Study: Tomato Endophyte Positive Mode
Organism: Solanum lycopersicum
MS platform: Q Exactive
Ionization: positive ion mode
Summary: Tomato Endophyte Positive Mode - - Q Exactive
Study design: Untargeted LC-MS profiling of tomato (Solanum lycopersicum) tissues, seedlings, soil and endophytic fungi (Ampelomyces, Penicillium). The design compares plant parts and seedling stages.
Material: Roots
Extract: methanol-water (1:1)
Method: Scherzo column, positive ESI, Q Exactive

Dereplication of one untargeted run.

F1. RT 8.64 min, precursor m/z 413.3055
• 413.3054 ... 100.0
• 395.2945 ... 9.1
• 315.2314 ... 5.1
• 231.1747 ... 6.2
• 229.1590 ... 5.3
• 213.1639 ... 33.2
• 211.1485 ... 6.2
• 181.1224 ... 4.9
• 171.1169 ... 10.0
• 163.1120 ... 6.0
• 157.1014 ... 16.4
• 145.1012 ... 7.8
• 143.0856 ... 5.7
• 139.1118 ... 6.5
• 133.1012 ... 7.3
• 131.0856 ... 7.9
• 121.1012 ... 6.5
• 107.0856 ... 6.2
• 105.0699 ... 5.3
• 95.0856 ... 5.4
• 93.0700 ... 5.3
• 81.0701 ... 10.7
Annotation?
Composition C27H41O3+; not identified further. (p = 1.00).
Peaks: m/z 81.0701 C6H9+; m/z 93.0700 C7H9+; m/z 95.0856 C7H11+; m/z 105.0699 C8H9+; m/z 107.0856 C8H11+; m/z 121.1012 C9H13+; m/z 131.0856 C10H11+; m/z 133.1012 C10H13+; m/z 139.1118 C9H15O+; m/z 143.0856 C11H11+; m/z 145.1012 C11H13+; m/z 157.1014 C12H13+; m/z 163.1120 C11H15O+; m/z 171.1169 C13H15+; m/z 181.1224 C11H17O2+; m/z 211.1485 C16H19+; m/z 213.1639 C16H21+; m/z 229.1590 C16H21O+; m/z 231.1747 C16H23O+; m/z 315.2314 C21H31O2+ (loss of C6H10O); m/z 395.2945 C27H39O2+ (loss of H2O); m/z 413.3054 C27H41O3+ precursor

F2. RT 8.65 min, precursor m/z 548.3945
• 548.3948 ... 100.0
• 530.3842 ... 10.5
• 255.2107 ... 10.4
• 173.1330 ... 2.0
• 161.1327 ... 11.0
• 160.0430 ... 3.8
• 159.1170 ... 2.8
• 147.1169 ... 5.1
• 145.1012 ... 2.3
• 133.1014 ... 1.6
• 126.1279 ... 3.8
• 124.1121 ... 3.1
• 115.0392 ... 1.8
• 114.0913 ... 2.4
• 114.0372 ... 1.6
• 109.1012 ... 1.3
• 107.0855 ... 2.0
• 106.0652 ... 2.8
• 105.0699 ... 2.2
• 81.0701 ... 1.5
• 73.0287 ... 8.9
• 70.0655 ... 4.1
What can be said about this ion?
Composition C32H54NO6+; not identified further. (p = 1.00).
Peaks: m/z 70.0655 C4H8N+; m/z 73.0287 C3H5O2+; m/z 81.0701 C6H9+; m/z 105.0699 C8H9+; m/z 106.0652 C7H8N+; m/z 107.0855 C8H11+; m/z 109.1012 C8H13+; m/z 114.0913 C6H12NO+; m/z 115.0392 C5H7O3+; m/z 124.1121 C8H14N+; m/z 126.1279 C8H16N+; m/z 133.1014 C10H13+; m/z 145.1012 C11H13+; m/z 147.1169 C11H15+; m/z 159.1170 C12H15+; m/z 161.1327 C12H17+; m/z 173.1330 C13H17+; m/z 255.2107 C19H27+; m/z 530.3842 C32H52NO5+ (loss of H2O); m/z 548.3948 C32H54NO6+ precursor

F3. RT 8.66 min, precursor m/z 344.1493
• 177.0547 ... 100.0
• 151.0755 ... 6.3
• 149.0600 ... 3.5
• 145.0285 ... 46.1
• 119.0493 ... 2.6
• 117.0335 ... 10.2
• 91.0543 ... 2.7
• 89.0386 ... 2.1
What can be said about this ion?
Putatively n-feruloyl-3-methoxytyramine (C19H21NO5, [M+H]+): COc1cc(C=CC(O)=NCCc2ccc(O)c(OC)c2)ccc1O.
Peaks: m/z 117.0335 C8H5O+; m/z 119.0493 C8H7O+; m/z 145.0285 C9H5O2+; m/z 149.0600 C9H9O2+; m/z 151.0755 C9H11O2+; m/z 177.0547 C10H9O3+

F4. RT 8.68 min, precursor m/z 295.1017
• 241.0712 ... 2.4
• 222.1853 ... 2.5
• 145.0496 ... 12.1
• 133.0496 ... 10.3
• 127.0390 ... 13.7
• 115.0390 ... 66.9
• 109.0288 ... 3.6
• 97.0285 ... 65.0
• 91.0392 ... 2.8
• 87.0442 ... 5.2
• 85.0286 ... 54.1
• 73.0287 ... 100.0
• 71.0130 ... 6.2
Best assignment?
Composition C11H19O9+; not identified further. (p = 1.00).
Peaks: m/z 71.0130 C3H3O2+; m/z 73.0287 C3H5O2+; m/z 85.0286 C4H5O2+; m/z 87.0442 C4H7O2+; m/z 97.0285 C5H5O2+; m/z 115.0390 C5H7O3+; m/z 127.0390 C6H7O3+; m/z 133.0496 C5H9O4+; m/z 145.0496 C6H9O4+

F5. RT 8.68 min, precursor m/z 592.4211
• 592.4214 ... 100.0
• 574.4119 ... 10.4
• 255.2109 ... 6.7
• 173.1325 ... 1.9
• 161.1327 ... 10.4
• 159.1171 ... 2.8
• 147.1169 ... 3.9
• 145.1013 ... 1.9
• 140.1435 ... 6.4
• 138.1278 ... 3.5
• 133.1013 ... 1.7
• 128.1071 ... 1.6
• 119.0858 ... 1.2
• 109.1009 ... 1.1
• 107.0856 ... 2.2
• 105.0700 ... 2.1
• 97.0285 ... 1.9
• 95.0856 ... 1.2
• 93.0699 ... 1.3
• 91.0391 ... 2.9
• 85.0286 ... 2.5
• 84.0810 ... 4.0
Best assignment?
Likely formula C34H57NO7 ([M+H]+, ion C34H58NO7+). (p = 0.91).
Possible structures for C34H57NO7 [M+H]+ (probability): CC1CCC2(OC3CC4C5CCC6CC(OC7OC(CO)C(O)C(O)C7O)CCC6(C)C5CCC4(C)C3C2C)N(C)C1 (in silico) 0.17; none of these 0.83
Peaks: m/z 84.0810 C5H10N+; m/z 85.0286 C4H5O2+; m/z 91.0391 C3H7O3+; m/z 93.0699 C7H9+; m/z 95.0856 C7H11+; m/z 97.0285 C5H5O2+; m/z 105.0700 C8H9+; m/z 107.0856 C8H11+; m/z 109.1009 C8H13+; m/z 119.0858 C9H11+; m/z 128.1071 C7H14NO+; m/z 133.1013 C10H13+; m/z 138.1278 C9H16N+; m/z 140.1435 C9H18N+; m/z 145.1013 C11H13+; m/z 147.1169 C11H15+; m/z 159.1171 C12H15+; m/z 161.1327 C12H17+; m/z 173.1325 C13H17+; m/z 255.2109 C19H27+; m/z 574.4119 C34H56NO6+ (loss of H2O); m/z 592.4214 C34H58NO7+ precursor

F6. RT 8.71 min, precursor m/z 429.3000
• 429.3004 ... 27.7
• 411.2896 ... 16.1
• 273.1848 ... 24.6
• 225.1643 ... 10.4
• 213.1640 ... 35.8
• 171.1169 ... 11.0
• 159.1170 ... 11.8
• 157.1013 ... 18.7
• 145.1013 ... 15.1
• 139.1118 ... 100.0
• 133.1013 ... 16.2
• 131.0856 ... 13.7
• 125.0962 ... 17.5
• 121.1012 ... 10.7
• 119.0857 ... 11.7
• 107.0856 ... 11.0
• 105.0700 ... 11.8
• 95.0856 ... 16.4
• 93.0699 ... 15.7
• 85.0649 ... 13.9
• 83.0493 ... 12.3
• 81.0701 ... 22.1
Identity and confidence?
Composition C27H41O4+; not identified further. (p = 1.00).
Peaks: m/z 81.0701 C6H9+; m/z 83.0493 C5H7O+; m/z 85.0649 C5H9O+; m/z 93.0699 C7H9+; m/z 95.0856 C7H11+; m/z 105.0700 C8H9+; m/z 107.0856 C8H11+; m/z 119.0857 C9H11+; m/z 121.1012 C9H13+; m/z 125.0962 C8H13O+; m/z 131.0856 C10H11+; m/z 133.1013 C10H13+; m/z 139.1118 C9H15O+; m/z 145.1013 C11H13+; m/z 157.1013 C12H13+; m/z 159.1170 C12H15+; m/z 171.1169 C13H15+; m/z 213.1640 C16H21+; m/z 225.1643 C17H21+; m/z 273.1848 C18H25O2+; m/z 411.2896 C27H39O3+ (loss of H2O); m/z 429.3004 C27H41O4+ precursor

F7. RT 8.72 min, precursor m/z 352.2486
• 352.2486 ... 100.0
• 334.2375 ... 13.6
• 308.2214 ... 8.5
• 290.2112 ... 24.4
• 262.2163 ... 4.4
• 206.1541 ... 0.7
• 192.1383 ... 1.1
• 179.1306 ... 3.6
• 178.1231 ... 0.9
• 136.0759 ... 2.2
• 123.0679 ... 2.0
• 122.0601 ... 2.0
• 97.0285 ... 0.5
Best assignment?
Likely formula C20H33NO4 ([M+H]+, ion C20H34NO4+). (p = 0.97).
Peaks: m/z 122.0601 C7H8NO+; m/z 136.0759 C8H10NO+; m/z 179.1306 C11H17NO+•; m/z 192.1383 C12H18NO+; m/z 262.2163 C17H28NO+ (loss of C3H6O3); m/z 290.2112 C18H28NO2+ (loss of C2H6O2); m/z 308.2214 C18H30NO3+ (loss of C2H4O); m/z 334.2375 C20H32NO3+ (loss of H2O); m/z 352.2486 C20H34NO4+ precursor

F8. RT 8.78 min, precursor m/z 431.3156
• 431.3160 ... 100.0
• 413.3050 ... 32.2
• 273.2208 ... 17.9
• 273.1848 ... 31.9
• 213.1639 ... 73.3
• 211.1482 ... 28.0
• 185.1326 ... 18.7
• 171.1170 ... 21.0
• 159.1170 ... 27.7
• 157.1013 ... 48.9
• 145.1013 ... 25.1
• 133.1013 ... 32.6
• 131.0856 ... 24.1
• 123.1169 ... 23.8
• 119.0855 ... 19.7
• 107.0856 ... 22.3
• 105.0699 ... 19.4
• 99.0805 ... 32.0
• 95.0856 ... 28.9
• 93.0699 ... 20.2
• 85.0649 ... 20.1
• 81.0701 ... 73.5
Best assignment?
Composition C27H43O4+; not identified further. (p = 1.00).
Peaks: m/z 81.0701 C6H9+; m/z 85.0649 C5H9O+; m/z 93.0699 C7H9+; m/z 95.0856 C7H11+; m/z 99.0805 C6H11O+; m/z 105.0699 C8H9+; m/z 107.0856 C8H11+; m/z 119.0855 C9H11+; m/z 123.1169 C9H15+; m/z 131.0856 C10H11+; m/z 133.1013 C10H13+; m/z 145.1013 C11H13+; m/z 157.1013 C12H13+; m/z 159.1170 C12H15+; m/z 171.1170 C13H15+; m/z 185.1326 C14H17+; m/z 211.1482 C16H19+; m/z 213.1639 C16H21+; m/z 273.1848 C18H25O2+; m/z 273.2208 C19H29O+; m/z 413.3050 C27H41O3+ (loss of H2O); m/z 431.3160 C27H43O4+ precursor

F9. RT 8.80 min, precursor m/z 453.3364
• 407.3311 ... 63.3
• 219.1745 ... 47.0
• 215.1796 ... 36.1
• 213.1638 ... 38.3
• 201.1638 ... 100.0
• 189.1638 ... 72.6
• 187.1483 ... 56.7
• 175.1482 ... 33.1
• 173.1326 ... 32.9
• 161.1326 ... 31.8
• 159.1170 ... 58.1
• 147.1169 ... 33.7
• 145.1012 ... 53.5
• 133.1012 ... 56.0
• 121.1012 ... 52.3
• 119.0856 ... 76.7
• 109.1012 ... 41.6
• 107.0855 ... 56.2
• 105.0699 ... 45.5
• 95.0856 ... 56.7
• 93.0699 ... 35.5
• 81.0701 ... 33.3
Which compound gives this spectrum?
Composition C30H45O3+; not identified further. (p = 1.00).
Peaks: m/z 81.0701 C6H9+; m/z 93.0699 C7H9+; m/z 95.0856 C7H11+; m/z 105.0699 C8H9+; m/z 107.0855 C8H11+; m/z 109.1012 C8H13+; m/z 119.0856 C9H11+; m/z 121.1012 C9H13+; m/z 133.1012 C10H13+; m/z 145.1012 C11H13+; m/z 147.1169 C11H15+; m/z 159.1170 C12H15+; m/z 161.1326 C12H17+; m/z 173.1326 C13H17+; m/z 175.1482 C13H19+; m/z 187.1483 C14H19+; m/z 189.1638 C14H21+; m/z 201.1638 C15H21+; m/z 213.1638 C16H21+; m/z 215.1796 C16H23+; m/z 219.1745 C15H23O+; m/z 407.3311 C29H43O+ (loss of CH2O2)

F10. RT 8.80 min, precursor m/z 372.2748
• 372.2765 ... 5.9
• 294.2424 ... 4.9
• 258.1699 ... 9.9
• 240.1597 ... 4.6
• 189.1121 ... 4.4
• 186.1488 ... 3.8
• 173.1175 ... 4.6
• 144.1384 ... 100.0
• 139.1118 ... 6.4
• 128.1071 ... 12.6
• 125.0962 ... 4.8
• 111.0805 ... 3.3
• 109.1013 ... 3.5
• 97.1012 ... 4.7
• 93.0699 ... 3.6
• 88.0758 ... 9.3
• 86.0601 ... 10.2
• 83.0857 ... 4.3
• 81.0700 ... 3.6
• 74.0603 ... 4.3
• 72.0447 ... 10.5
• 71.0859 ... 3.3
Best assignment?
Likely formula C20H37NO5 ([M+H]+, ion C20H38NO5+). (p = 0.92).
Peaks: m/z 72.0447 C3H6NO+; m/z 74.0603 C3H8NO+; m/z 83.0857 C6H11+; m/z 86.0601 C4H8NO+; m/z 88.0758 C4H10NO+; m/z 97.1012 C7H13+; m/z 125.0962 C8H13O+; m/z 128.1071 C7H14NO+; m/z 139.1118 C9H15O+; m/z 144.1384 C8H18NO+; m/z 173.1175 C9H17O3+; m/z 189.1121 C9H17O4+; m/z 240.1597 C13H22NO3+; m/z 258.1699 C13H24NO4+; m/z 294.2424 C18H32NO2+ (loss of C2H6O3); m/z 372.2765 C20H38NO5+ precursor

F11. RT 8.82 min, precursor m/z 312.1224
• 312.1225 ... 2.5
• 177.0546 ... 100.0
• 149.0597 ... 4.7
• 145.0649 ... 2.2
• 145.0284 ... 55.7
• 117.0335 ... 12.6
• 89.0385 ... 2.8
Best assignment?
Composition C18H18NO4+; not identified further. (p = 1.00).
Peaks: m/z 117.0335 C8H5O+; m/z 145.0284 C9H5O2+; m/z 149.0597 C9H9O2+; m/z 177.0546 C10H9O3+; m/z 312.1225 C18H18NO4+ precursor

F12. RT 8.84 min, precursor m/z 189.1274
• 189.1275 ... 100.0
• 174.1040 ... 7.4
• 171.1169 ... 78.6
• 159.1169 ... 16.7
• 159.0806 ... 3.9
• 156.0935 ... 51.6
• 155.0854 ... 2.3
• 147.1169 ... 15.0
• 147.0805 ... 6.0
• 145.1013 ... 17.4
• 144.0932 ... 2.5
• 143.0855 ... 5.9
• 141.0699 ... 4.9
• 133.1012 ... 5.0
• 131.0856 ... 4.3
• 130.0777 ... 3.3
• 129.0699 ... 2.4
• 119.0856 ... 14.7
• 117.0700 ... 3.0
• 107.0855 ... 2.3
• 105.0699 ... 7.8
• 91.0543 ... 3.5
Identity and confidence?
Composition C13H17O+; not identified further. (p = 1.00).
Peaks: m/z 91.0543 C7H7+ (loss of C6H10O); m/z 105.0699 C8H9+ (loss of C5H8O); m/z 119.0856 C9H11+ (loss of C4H6O); m/z 131.0856 C10H11+ (loss of C3H6O); m/z 133.1012 C10H13+ (loss of C3H4O); m/z 141.0699 C11H9+ (loss of C2H8O); m/z 143.0855 C11H11+ (loss of C2H6O); m/z 145.1013 C11H13+ (loss of C2H4O); m/z 147.0805 C10H11O+ (loss of C3H6); m/z 147.1169 C11H15+ (loss of C2H2O); m/z 156.0935 C12H12+•; m/z 159.0806 C11H11O+ (loss of C2H6); m/z 159.1169 C12H15+ (loss of CH2O); m/z 171.1169 C13H15+ (loss of H2O); m/z 189.1275 C13H17O+ precursor

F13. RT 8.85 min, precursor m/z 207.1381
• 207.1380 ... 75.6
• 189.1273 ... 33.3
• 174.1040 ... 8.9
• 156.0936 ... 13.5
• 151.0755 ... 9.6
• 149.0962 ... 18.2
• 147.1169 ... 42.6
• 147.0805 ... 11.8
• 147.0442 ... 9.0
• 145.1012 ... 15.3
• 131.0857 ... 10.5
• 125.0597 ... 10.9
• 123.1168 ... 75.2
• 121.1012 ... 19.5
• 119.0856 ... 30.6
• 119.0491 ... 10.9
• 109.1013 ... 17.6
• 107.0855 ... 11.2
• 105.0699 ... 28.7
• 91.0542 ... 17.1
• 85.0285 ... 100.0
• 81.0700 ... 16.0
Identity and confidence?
Composition C13H19O2+; not identified further. (p = 1.00).
Peaks: m/z 81.0700 C6H9+; m/z 85.0285 C4H5O2+; m/z 91.0542 C7H7+; m/z 105.0699 C8H9+; m/z 107.0855 C8H11+; m/z 109.1013 C8H13+ (loss of C5H6O2); m/z 119.0491 C8H7O+ (loss of C5H12O); m/z 119.0856 C9H11+ (loss of C4H8O2); m/z 121.1012 C9H13+ (loss of C4H6O2); m/z 123.1168 C9H15+ (loss of C4H4O2); m/z 125.0597 C7H9O2+ (loss of C6H10); m/z 131.0857 C10H11+ (loss of C3H8O2); m/z 145.1012 C11H13+ (loss of C2H6O2); m/z 147.0805 C10H11O+ (loss of C3H8O); m/z 147.1169 C11H15+ (loss of C2H4O2); m/z 149.0962 C10H13O+ (loss of C3H6O); m/z 151.0755 C9H11O2+ (loss of C4H8); m/z 156.0936 C12H12+•; m/z 189.1273 C13H17O+ (loss of H2O); m/z 207.1380 C13H19O2+ precursor

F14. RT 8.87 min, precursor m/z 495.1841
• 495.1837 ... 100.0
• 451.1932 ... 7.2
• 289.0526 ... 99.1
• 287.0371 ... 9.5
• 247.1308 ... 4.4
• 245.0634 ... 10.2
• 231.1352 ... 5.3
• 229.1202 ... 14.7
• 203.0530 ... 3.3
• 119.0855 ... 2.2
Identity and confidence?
Likely formula C22H32O11 ([M+Na]+, ion C22H32NaO11+). Class: Prenol lipids. (p = 0.99).
Peaks: m/z 229.1202 C13H18NaO2+; m/z 231.1352 C13H20NaO2+; m/z 245.0634 C8H14NaO7+; m/z 247.1308 C13H20NaO3+; m/z 287.0371 C9H12NaO9+; m/z 289.0526 C9H14NaO9+; m/z 451.1932 C21H32NaO9+ (loss of CO2); m/z 495.1837 C22H32NaO11+ precursor

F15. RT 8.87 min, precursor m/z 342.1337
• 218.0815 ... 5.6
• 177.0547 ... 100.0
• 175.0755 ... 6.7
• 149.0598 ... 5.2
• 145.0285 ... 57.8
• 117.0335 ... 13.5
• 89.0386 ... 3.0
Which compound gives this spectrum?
Composition C19H20NO5+; not identified further. (p = 1.00).
Peaks: m/z 117.0335 C8H5O+; m/z 145.0285 C9H5O2+; m/z 149.0598 C9H9O2+; m/z 175.0755 C11H11O2+; m/z 177.0547 C10H9O3+; m/z 218.0815 C12H12NO3+

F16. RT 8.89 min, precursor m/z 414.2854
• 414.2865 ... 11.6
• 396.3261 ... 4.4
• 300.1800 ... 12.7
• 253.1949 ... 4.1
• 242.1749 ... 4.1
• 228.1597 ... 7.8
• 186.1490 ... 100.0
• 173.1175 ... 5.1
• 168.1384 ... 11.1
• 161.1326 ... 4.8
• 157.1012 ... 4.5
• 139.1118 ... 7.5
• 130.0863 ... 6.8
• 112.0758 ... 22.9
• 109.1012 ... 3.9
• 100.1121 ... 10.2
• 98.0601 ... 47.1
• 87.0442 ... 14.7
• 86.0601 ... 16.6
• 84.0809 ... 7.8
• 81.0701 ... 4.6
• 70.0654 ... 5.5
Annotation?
Best ion formula, uncertain: C22H40NO6+. (p = 0.78).
Peaks: m/z 70.0654 C4H8N+; m/z 81.0701 C6H9+; m/z 84.0809 C5H10N+; m/z 86.0601 C4H8NO+; m/z 87.0442 C4H7O2+; m/z 98.0601 C5H8NO+; m/z 100.1121 C6H14N+; m/z 112.0758 C6H10NO+; m/z 130.0863 C6H12NO2+; m/z 139.1118 C9H15O+; m/z 157.1012 C12H13+; m/z 161.1326 C12H17+; m/z 168.1384 C10H18NO+; m/z 173.1175 C9H17O3+; m/z 186.1490 C10H20NO2+; m/z 228.1597 C12H22NO3+; m/z 242.1749 C13H24NO3+; m/z 253.1949 C19H25+; m/z 300.1800 C15H26NO5+; m/z 414.2865 C22H40NO6+ precursor

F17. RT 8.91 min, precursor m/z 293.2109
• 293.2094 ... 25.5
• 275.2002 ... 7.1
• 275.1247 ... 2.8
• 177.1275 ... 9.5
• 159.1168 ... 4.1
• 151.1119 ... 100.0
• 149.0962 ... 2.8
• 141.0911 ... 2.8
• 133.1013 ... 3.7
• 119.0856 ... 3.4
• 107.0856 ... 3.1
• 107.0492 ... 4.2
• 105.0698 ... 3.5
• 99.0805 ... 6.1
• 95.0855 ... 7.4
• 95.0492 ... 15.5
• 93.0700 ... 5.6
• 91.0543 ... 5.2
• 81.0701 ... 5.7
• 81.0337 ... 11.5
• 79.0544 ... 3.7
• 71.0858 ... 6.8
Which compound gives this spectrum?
Composition C18H29O3+; not identified further. (p = 1.00).
Peaks: m/z 71.0858 C5H11+; m/z 81.0337 C5H5O+; m/z 81.0701 C6H9+; m/z 91.0543 C7H7+; m/z 93.0700 C7H9+; m/z 95.0492 C6H7O+; m/z 95.0855 C7H11+; m/z 99.0805 C6H11O+; m/z 107.0492 C7H7O+; m/z 151.1119 C10H15O+; m/z 159.1168 C12H15+; m/z 177.1275 C12H17O+; m/z 275.2002 C18H27O2+ (loss of H2O); m/z 293.2094 C18H29O3+ precursor

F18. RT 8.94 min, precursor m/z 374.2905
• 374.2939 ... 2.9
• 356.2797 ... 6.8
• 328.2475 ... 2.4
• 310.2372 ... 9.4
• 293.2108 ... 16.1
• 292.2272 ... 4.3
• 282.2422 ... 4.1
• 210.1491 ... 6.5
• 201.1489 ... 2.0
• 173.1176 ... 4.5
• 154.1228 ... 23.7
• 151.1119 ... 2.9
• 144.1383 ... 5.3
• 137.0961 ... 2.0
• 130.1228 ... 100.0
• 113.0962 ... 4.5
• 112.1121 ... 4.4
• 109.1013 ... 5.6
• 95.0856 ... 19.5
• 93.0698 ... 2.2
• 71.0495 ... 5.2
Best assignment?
Likely formula C20H39NO5 ([M+H]+, ion C20H40NO5+). (p = 0.91).
Peaks: m/z 71.0495 C4H7O+; m/z 95.0856 C7H11+; m/z 109.1013 C8H13+; m/z 112.1121 C7H14N+; m/z 113.0962 C7H13O+; m/z 130.1228 C7H16NO+; m/z 144.1383 C8H18NO+; m/z 154.1228 C9H16NO+; m/z 173.1176 C9H17O3+; m/z 282.2422 C17H32NO2+ (loss of C3H8O3); m/z 292.2272 C18H30NO2+ (loss of C2H10O3); m/z 293.2108 C18H29O3+ (loss of C2H11NO2); m/z 310.2372 C18H32NO3+ (loss of C2H8O2); m/z 356.2797 C20H38NO4+ (loss of H2O); m/z 374.2939 C20H40NO5+ precursor

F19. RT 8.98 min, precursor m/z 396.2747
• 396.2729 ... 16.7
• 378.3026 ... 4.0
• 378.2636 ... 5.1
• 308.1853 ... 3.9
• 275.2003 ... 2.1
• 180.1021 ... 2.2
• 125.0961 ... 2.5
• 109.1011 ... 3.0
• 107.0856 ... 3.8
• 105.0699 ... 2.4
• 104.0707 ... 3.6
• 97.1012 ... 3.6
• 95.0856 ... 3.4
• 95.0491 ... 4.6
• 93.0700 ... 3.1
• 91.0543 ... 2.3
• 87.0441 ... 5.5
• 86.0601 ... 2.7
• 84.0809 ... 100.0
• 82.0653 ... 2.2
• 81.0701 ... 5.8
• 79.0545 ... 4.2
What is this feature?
Best ion formula, uncertain: C22H38NO5+. (p = 0.69).
Peaks: m/z 79.0545 C6H7+; m/z 81.0701 C6H9+; m/z 84.0809 C5H10N+; m/z 87.0441 C4H7O2+; m/z 95.0491 C6H7O+; m/z 378.2636 C22H36NO4+ (loss of H2O); m/z 396.2729 C22H38NO5+ precursor

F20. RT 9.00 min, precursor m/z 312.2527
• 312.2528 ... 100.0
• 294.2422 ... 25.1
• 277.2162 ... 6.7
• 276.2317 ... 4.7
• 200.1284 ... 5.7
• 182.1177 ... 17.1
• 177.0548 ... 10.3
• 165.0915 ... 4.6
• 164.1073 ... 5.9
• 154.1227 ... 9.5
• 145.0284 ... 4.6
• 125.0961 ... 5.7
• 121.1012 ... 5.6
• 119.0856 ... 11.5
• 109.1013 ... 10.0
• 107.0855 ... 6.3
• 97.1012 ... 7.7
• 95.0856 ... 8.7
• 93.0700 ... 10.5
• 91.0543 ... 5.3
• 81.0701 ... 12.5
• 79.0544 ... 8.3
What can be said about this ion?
Composition C18H34NO3+; not identified further. (p = 0.91).
Peaks: m/z 79.0544 C6H7+; m/z 81.0701 C6H9+; m/z 91.0543 C7H7+; m/z 93.0700 C7H9+; m/z 95.0856 C7H11+; m/z 97.1012 C7H13+; m/z 107.0855 C8H11+; m/z 109.1013 C8H13+; m/z 119.0856 C9H11+; m/z 121.1012 C9H13+; m/z 125.0961 C8H13O+; m/z 154.1227 C9H16NO+; m/z 164.1073 C10H14NO+; m/z 165.0915 C10H13O2+; m/z 182.1177 C10H16NO2+; m/z 200.1284 C10H18NO3+; m/z 276.2317 C18H30NO+ (loss of 2 H2O); m/z 277.2162 C18H29O2+ (loss of H2O + NH3); m/z 294.2422 C18H32NO2+ (loss of H2O); m/z 312.2528 C18H34NO3+ precursor

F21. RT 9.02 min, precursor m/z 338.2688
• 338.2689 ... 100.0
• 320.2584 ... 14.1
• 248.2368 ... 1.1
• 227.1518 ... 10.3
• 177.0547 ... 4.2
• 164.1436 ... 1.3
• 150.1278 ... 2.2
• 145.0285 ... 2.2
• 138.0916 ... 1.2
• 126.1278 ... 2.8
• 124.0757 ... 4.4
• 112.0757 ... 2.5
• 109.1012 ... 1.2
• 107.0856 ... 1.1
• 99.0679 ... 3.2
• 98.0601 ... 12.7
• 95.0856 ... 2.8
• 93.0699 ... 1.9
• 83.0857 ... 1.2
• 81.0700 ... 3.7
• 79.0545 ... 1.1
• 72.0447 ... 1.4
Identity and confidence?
Composition C20H36NO3+; not identified further. (p = 0.99).
Peaks: m/z 72.0447 C3H6NO+; m/z 79.0545 C6H7+; m/z 81.0700 C6H9+; m/z 83.0857 C6H11+; m/z 93.0699 C7H9+; m/z 95.0856 C7H11+; m/z 98.0601 C5H8NO+; m/z 107.0856 C8H11+; m/z 109.1012 C8H13+; m/z 112.0757 C6H10NO+; m/z 124.0757 C7H10NO+; m/z 126.1278 C8H16N+; m/z 138.0916 C8H12NO+; m/z 150.1278 C10H16N+; m/z 164.1436 C11H18N+; m/z 248.2368 C17H30N+ (loss of C3H6O3); m/z 320.2584 C20H34NO2+ (loss of H2O); m/z 338.2689 C20H36NO3+ precursor

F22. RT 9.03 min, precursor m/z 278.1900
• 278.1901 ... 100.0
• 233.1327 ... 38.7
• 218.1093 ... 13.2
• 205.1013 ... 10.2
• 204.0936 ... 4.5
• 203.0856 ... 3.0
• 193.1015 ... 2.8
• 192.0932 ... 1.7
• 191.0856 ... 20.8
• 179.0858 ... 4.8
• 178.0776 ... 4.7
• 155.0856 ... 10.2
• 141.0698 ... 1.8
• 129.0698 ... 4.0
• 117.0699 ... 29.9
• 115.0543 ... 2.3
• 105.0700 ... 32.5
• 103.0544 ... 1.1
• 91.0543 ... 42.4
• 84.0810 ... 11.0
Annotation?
Amitriptyline, C20H23N, [M+H]+, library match (level 2). SMILES CN(C)CCC=C1c2ccccc2CCc2ccccc21.
Peaks: m/z 84.0810 C5H10N+; m/z 91.0543 C7H7+ benzyl/tropylium; m/z 103.0544 C8H7+; m/z 105.0700 C8H9+; m/z 115.0543 C9H7+; m/z 117.0699 C9H9+; m/z 129.0698 C10H9+; m/z 141.0698 C11H9+; m/z 155.0856 C12H11+; m/z 178.0776 C14H10+•; m/z 179.0858 C14H11+ (loss of C6H13N); m/z 191.0856 C15H11+ (loss of C5H13N); m/z 193.1015 C15H13+ (loss of C5H11N); m/z 204.0936 C16H12+•; m/z 205.1013 C16H13+ from *C=C1c2ccccc2CCc2ccccc21; m/z 218.1093 C17H14+•; m/z 233.1327 C18H17+ (loss of C2H7N); m/z 278.1901 C20H24N+ precursor

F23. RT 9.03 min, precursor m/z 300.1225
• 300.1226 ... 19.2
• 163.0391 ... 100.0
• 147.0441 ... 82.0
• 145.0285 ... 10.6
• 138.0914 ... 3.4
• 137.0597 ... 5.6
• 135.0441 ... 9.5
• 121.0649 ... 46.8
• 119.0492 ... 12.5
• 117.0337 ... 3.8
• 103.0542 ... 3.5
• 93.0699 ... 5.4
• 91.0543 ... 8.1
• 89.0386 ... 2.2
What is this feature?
C17H17NO4, [M+H]+: n-trans-caffeoyltyramine or an isomer (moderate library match). O=C(C=Cc1ccc(O)c(O)c1)NCCc1ccc(O)cc1.
Peaks: m/z 89.0386 C7H5+; m/z 91.0543 C7H7+; m/z 93.0699 C7H9+; m/z 103.0542 C8H7+; m/z 117.0337 C8H5O+; m/z 121.0649 C8H9O+; m/z 135.0441 C8H7O2+; m/z 138.0914 C8H12NO+; m/z 145.0285 C9H5O2+; m/z 163.0391 C9H7O3+; m/z 300.1226 C17H18NO4+ precursor

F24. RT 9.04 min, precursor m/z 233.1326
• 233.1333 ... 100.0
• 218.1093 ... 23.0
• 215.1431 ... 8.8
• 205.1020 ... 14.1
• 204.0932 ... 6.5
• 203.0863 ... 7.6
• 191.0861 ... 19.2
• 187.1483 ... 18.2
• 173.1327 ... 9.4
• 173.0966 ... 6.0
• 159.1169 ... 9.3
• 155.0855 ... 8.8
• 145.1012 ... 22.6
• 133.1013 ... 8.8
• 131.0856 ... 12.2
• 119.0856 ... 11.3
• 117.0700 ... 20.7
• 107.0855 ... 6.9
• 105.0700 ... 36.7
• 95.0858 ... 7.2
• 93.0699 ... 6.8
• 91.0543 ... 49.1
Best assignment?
Composition C18H17+; not identified further. (p = 1.00).
Peaks: m/z 91.0543 C7H7+; m/z 93.0699 C7H9+; m/z 95.0858 C7H11+; m/z 105.0700 C8H9+; m/z 107.0855 C8H11+; m/z 117.0700 C9H9+; m/z 119.0856 C9H11+; m/z 131.0856 C10H11+; m/z 133.1013 C10H13+; m/z 145.1012 C11H13+ (loss of C7H4); m/z 155.0855 C12H11+ (loss of C6H6); m/z 191.0861 C15H11+ (loss of C3H6); m/z 203.0863 C16H11+ (loss of C2H6); m/z 204.0932 C16H12+•; m/z 205.1020 C16H13+ (loss of C2H4); m/z 218.1093 C17H14+•; m/z 233.1333 C18H17+ precursor

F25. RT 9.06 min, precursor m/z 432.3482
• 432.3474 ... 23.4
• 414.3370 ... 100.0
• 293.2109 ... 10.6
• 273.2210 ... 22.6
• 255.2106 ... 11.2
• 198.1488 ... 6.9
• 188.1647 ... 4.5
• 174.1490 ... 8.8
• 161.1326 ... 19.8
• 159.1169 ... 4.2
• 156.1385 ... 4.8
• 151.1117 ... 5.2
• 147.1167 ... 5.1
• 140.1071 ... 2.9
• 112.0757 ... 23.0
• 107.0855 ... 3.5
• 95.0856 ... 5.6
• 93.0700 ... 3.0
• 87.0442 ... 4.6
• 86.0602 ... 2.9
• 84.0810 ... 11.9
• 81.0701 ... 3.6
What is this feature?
Likely formula C27H45NO3 ([M+H]+, ion C27H46NO3+). Class: Steroids and steroid derivatives. (p = 0.95).
Possible structures for C27H45NO3 [M+H]+ (probability): CC1CNC2(OC3CC4C5CCC6CC(O)CCC6(C)C5CCC4(C)C3C2C)C(O)C1 0.10; none of these 0.90
Peaks: m/z 84.0810 C5H10N+; m/z 87.0442 C4H7O2+; m/z 95.0856 C7H11+; m/z 112.0757 C6H10NO+; m/z 147.1167 C11H15+; m/z 151.1117 C10H15O+; m/z 156.1385 C9H18NO+; m/z 159.1169 C12H15+; m/z 161.1326 C12H17+; m/z 174.1490 C9H20NO2+; m/z 188.1647 C10H22NO2+; m/z 198.1488 C11H20NO2+; m/z 255.2106 C19H27+; m/z 273.2210 C19H29O+; m/z 293.2109 C18H29O3+; m/z 414.3370 C27H44NO2+ (loss of H2O); m/z 432.3474 C27H46NO3+ precursor
